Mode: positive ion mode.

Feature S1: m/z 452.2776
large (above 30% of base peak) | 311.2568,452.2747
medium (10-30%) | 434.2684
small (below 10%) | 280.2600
lysophosphatidylethanolamine; LPE 16:1; C21H42NO7P; [M+H]+. RT 82 s.
Peak formulas, by exact mass: 311.2568 = C19H35O3+; 434.2684 = C21H41NO6P+ loss of H2O; 452.2747 = C21H43NO7P+ (precursor)

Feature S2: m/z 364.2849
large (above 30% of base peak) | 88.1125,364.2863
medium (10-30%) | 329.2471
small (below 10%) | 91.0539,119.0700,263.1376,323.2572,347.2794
Composition C22H38NO3+; not identified further. (p = 0.98). RT 58 s.
Peak formulas, by exact mass: 88.1125 = C5H14N+; 91.0539 = C7H7+; 119.0700 = C5H11O3+; 323.2572 = C20H35O3+ loss of C2H3N; 329.2471 = C22H33O2+ loss of H2O + NH3; 364.2863 = C22H38NO3+ (precursor)

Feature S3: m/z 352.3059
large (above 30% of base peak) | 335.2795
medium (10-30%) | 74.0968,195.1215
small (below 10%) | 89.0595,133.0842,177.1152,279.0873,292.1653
Composition C18H42NO5+; not identified further. Likely class: Organooxygen compounds. (p = 0.97). RT 74 s.
Peak formulas, by exact mass: 195.1215 = C8H19O5+; 335.2795 = C18H39O5+ loss of NH3

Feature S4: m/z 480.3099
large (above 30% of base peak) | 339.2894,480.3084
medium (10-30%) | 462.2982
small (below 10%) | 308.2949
lysophosphatidylethanolamine; LPE 18:1; C23H46NO7P; [M+H]+. RT 112 s.
Peak formulas, by exact mass: 308.2949 = C20H38NO+; 339.2894 = C21H39O3+; 462.2982 = C23H45NO6P+ loss of H2O; 480.3084 = C23H47NO7P+ (precursor)

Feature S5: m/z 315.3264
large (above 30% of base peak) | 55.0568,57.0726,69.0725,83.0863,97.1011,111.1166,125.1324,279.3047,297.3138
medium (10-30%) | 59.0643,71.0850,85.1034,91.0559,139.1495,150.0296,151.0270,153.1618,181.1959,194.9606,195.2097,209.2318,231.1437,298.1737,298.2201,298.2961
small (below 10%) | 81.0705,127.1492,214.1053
Ion C20H43O2+, likely [M+H]+ of C20H42O2; structure open. Likely class: Fatty Acyls. (p = 0.95). RT 158 s.
Peak formulas, by exact mass: 71.0850 = C5H11+; 81.0705 = C6H9+; 83.0863 = C6H11+; 97.1011 = C7H13+; 111.1166 = C8H15+; 125.1324 = C9H17+; 127.1492 = C9H19+; 279.3047 = C20H39+ loss of 2 H2O; 297.3138 = C20H41O+ loss of H2O

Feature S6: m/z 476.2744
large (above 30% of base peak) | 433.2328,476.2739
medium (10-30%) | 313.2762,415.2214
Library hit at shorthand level: LPE 16:0 | C21H44NO7P | [M+Na]+. (lysophosphatidylethanolamine). RT 103 s.
Peak formulas, by exact mass: 415.2214 = C19H37NaO6P+ loss of C2H7NO; 433.2328 = C19H39NaO7P+ loss of C2H5N; 476.2739 = C21H44NNaO7P+ (precursor)

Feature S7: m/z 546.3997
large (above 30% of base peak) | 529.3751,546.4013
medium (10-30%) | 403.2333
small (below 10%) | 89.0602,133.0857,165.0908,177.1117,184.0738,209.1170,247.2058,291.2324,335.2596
Ion C29H56NO8+, likely [M+NH4]+ of C29H52O8; structure open. Likely class: Benzene and substituted derivatives. (p = 0.99). RT 91 s.
Possible structures for C29H52O8 [M+NH4]+ (probability): CCCCCCC(C)(C)c1ccc(OCCOCCOCCOCCOCCOCCOCCO)cc1 (29%); CCCCCCCCCc1ccc(OCCOCCOCCOCCOCCOCCOCCO)cc1 (15%); CCC(C)CCC(CC)c1ccc(OCCOCCOCCOCCOCCOCCOCCO)cc1 (5%); CC(C)CCCCCCc1ccc(OCCOCCOCCOCCOCCOCCOCCO)cc1 (4%); something else (47%)
Peak formulas, by exact mass: 165.0908 = C10H13O2+; 209.1170 = C12H17O3+; 247.2058 = C17H27O+; 291.2324 = C19H31O2+; 403.2333 = C20H35O8+; 529.3751 = C29H53O8+ loss of NH3; 546.4013 = C29H56NO8+ (precursor)

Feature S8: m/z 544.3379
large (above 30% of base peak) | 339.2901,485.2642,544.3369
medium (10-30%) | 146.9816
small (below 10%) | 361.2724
Ion C26H52NNaO7P+, likely [M+Na]+ of C26H52NO7P; structure open. Likely class: Glycerophospholipids. (p = 0.98). RT 98 s.
Peak formulas, by exact mass: 146.9816 = C2H5NaO4P+; 339.2901 = C21H39O3+; 485.2642 = C23H43NaO7P+ loss of C3H9N; 544.3369 = C26H52NNaO7P+ (precursor)

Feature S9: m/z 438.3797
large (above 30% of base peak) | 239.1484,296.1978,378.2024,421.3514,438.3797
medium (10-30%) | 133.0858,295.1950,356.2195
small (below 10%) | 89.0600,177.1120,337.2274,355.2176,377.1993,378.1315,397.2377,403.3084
Ion C23H52NO6+, likely [M+NH4]+ of C23H48O6; structure open. Likely class: Organooxygen compounds. (p = 0.95). RT 132 s.
Possible structures for C23H48O6 [M+NH4]+ (probability): 2-[2-[2-[2-(2-tridecoxyethoxy)ethoxy]ethoxy]ethoxy]ethanol, CCCCCCCCCCCCCOCCOCCOCCOCCOCCO (40%); something else (60%)
Peak formulas, by exact mass: 239.1484 = C10H23O6+; 421.3514 = C23H49O6+ loss of NH3; 438.3797 = C23H52NO6+ (precursor)

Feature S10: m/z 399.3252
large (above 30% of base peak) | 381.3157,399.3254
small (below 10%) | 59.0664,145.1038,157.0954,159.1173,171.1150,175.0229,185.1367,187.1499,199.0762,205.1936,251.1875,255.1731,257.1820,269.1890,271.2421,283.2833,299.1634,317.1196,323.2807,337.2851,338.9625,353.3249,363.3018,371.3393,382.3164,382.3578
Composition C27H43O2+; not identified further. Likely class: Steroids and steroid derivatives. (p = 0.98). RT 167 s.
Possible structures (probability): Secalciferol, C=C1CCC(O)CC1=CC=C1CCCC2(C)C1CCC2C(C)CCC(O)C(C)(C)O as [M+H-H2O]+ (27%); Calcitriol, C=C1C(=CC=C2CCCC3(C)C2CCC3C(C)CCCC(C)(C)O)CC(O)CC1O as [M+H-H2O]+ (21%); CC(C)CCCC(C)C1CCC2C3=CC=C4CC(O)C5OC5C4(C)C3CCC21C as [M+H]+ (6%); something else (46%)
Peak formulas, by exact mass: 159.1173 = C12H15+; 205.1936 = C15H25+; 255.1731 = C18H23O+; 269.1890 = C19H25O+; 271.2421 = C20H31+; 381.3157 = C27H41O+ loss of H2O; 399.3254 = C27H43O2+ (precursor)

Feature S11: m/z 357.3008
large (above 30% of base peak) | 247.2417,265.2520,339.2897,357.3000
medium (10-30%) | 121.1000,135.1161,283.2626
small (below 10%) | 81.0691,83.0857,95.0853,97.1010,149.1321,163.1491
Lipid MG 18:1 (C21H40O4, [M+H]+), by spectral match. Compound class: monoacylglycerol. RT 168 s.
Peak formulas, by exact mass: 81.0691 = C6H9+; 83.0857 = C6H11+; 95.0853 = C7H11+; 97.1010 = C7H13+; 121.1000 = C9H13+; 135.1161 = C10H15+; 149.1321 = C11H17+; 163.1491 = C12H19+; 247.2417 = C18H31+; 265.2520 = C18H33O+ loss of C3H8O3; 283.2626 = C18H35O2+ loss of C3H6O2; 339.2897 = C21H39O3+ loss of H2O; 357.3000 = C21H41O4+ (precursor)

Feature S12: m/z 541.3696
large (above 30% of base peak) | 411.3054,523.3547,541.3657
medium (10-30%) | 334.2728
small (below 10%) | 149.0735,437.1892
Ion C29H53N2O5S+, likely [M+H]+ of C29H52N2O5S; structure open. Likely class: Fatty Acyls. (p = 0.92). RT 159 s.
Possible structures for C29H52N2O5S [M+H]+ (probability): CCCCCC=CCC=CCCCCCCCC(=O)SCCNC(=O)CCNC(=O)C(O)C(C)(C)CO (in silico) (20%); something else (80%)
Peak formulas, by exact mass: 149.0735 = C5H13N2OS+; 334.2728 = C21H36NO2+; 523.3547 = C29H51N2O4S+ loss of H2O; 541.3657 = C29H53N2O5S+ (precursor)

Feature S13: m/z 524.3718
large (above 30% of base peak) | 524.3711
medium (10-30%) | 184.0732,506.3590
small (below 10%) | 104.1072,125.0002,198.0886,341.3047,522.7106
Lipid: LPC 18:0 (C26H54NO7P, [M+H]+). RT 151 s.
Peak formulas, by exact mass: 104.1072 = C5H14NO+; 125.0002 = C2H6O4P+; 184.0732 = C5H15NO4P+; 198.0886 = C6H17NO4P+; 341.3047 = C21H41O3+; 506.3590 = C26H53NO6P+ loss of H2O; 524.3711 = C26H55NO7P+ (precursor)

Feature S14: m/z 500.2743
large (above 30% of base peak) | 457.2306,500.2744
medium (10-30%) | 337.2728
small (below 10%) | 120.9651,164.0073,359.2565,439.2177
[M+Na]+ of LPE 18:2, C23H44NO7P. (p = 0.96). RT 83 s.
Peak formulas, by exact mass: 164.0073 = C2H8NNaO4P+; 359.2565 = C21H36NaO3+; 457.2306 = C21H39NaO7P+ loss of C2H5N; 500.2744 = C23H44NNaO7P+ (precursor)

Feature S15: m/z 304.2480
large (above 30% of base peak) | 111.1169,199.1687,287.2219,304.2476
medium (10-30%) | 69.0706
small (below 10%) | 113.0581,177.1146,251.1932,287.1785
Composition C16H34NO4+; not identified further. Likely class: Carboxylic acids and derivatives. (p = 1.00). RT 97 s.
Peak formulas, by exact mass: 69.0706 = C5H9+; 111.1169 = C8H15+; 199.1687 = C12H23O2+; 287.2219 = C16H31O4+ loss of NH3; 304.2476 = C16H34NO4+ (precursor)

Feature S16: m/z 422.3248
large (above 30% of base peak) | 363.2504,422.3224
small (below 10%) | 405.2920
Ion C23H45NNaO4+, likely [M+Na]+ of C23H45NO4; structure open. Likely class: Fatty Acyls. Another ion of the same compound would help confirm this. (p = 0.93). RT 101 s.
Peak formulas, by exact mass: 363.2504 = C20H36NaO4+ loss of C3H9N; 422.3224 = C23H45NNaO4+ (precursor)

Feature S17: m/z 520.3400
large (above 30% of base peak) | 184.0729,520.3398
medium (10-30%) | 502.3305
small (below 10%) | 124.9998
Lipid: LPC 18:2 (C26H50NO7P, [M+H]+). RT 83 s.
Peak formulas, by exact mass: 124.9998 = C2H6O4P+; 184.0729 = C5H15NO4P+; 502.3305 = C26H49NO6P+ loss of H2O; 520.3398 = C26H51NO7P+ (precursor)

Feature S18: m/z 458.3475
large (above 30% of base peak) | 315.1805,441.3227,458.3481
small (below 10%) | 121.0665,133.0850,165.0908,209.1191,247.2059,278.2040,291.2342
Ion C25H48NO6+, likely [M+NH4]+ of C25H44O6; structure open. Likely class: Benzene and substituted derivatives. (p = 0.99). RT 96 s.
Possible structures for C25H44O6 [M+NH4]+ (probability): CCCCCCC(C)(C)c1ccc(OCCOCCOCCOCCOCCO)cc1 (50%); CCCCCCCCCc1ccc(OCCOCCOCCOCCOCCO)cc1 (6%); CCC(C)CCC(CC)c1ccc(OCCOCCOCCOCCOCCO)cc1 (4%); CCCCCC(C)(CC)c1ccc(OCCOCCOCCOCCOCCO)cc1 (4%); something else (36%)
Peak formulas, by exact mass: 165.0908 = C10H13O2+; 247.2059 = C17H27O+; 315.1805 = C16H27O6+; 441.3227 = C25H45O6+ loss of NH3; 458.3481 = C25H48NO6+ (precursor)

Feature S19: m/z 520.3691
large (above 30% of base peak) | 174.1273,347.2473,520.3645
Composition C36H46N3+; not identified further. (p = 0.98). RT 167 s.
Peak formulas, by exact mass: 174.1273 = C12H16N+; 347.2473 = C24H31N2+; 520.3645 = C36H46N3+ (precursor)

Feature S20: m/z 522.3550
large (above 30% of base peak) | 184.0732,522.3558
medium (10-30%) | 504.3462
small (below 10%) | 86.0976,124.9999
Level 3: LPC 18:1 | C26H52NO7P | [M+H]+. RT 105 s.
Peak formulas, by exact mass: 124.9999 = C2H6O4P+; 184.0732 = C5H15NO4P+; 504.3462 = C26H51NO6P+ loss of H2O; 522.3558 = C26H53NO7P+ (precursor)

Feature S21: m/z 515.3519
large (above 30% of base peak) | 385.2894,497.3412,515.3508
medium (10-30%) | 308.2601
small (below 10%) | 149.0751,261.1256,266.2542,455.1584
Ion C27H51N2O5S+, likely [M+H]+ of C27H50N2O5S; structure open. Likely class: Fatty Acyls. (p = 0.90). RT 146 s.
Possible structures for C27H50N2O5S [M+H]+ (probability): CCCCCCC=CCCCCCCCC(=O)SCCNC(=O)CCNC(=O)C(O)C(C)(C)CO (in silico) (17%); something else (83%)
Peak formulas, by exact mass: 149.0751 = C5H13N2OS+; 308.2601 = C19H34NO2+; 385.2894 = C21H41N2O2S+; 497.3412 = C27H49N2O4S+ loss of H2O; 515.3508 = C27H51N2O5S+ (precursor)

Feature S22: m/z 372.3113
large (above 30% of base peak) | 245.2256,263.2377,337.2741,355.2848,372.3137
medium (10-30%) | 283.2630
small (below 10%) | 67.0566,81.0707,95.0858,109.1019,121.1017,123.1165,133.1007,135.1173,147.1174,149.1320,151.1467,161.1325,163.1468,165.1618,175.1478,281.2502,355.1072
Composition C21H42NO4+; not identified further. Likely class: Fatty Acyls. (p = 1.00). RT 133 s.
Peak formulas, by exact mass: 81.0707 = C6H9+; 95.0858 = C7H11+; 109.1019 = C8H13+; 121.1017 = C9H13+; 123.1165 = C9H15+; 133.1007 = C10H13+; 135.1173 = C10H15+; 147.1174 = C11H15+; 149.1320 = C11H17+; 161.1325 = C12H17+; 175.1478 = C13H19+; 245.2256 = C18H29+; 263.2377 = C18H31O+; 283.2630 = C18H35O2+ loss of C3H7NO2; 337.2741 = C21H37O3+ loss of H2O + NH3; 355.2848 = C21H39O4+ loss of NH3; 372.3137 = C21H42NO4+ (precursor)

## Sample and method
Sample origin: Aedes albopictus
Time: 11 days post-oviposition
Material: eggs
Method: QTOF positive mode
Treatment: long day photoperiod (16h light:8h dark), non-diapause
Project: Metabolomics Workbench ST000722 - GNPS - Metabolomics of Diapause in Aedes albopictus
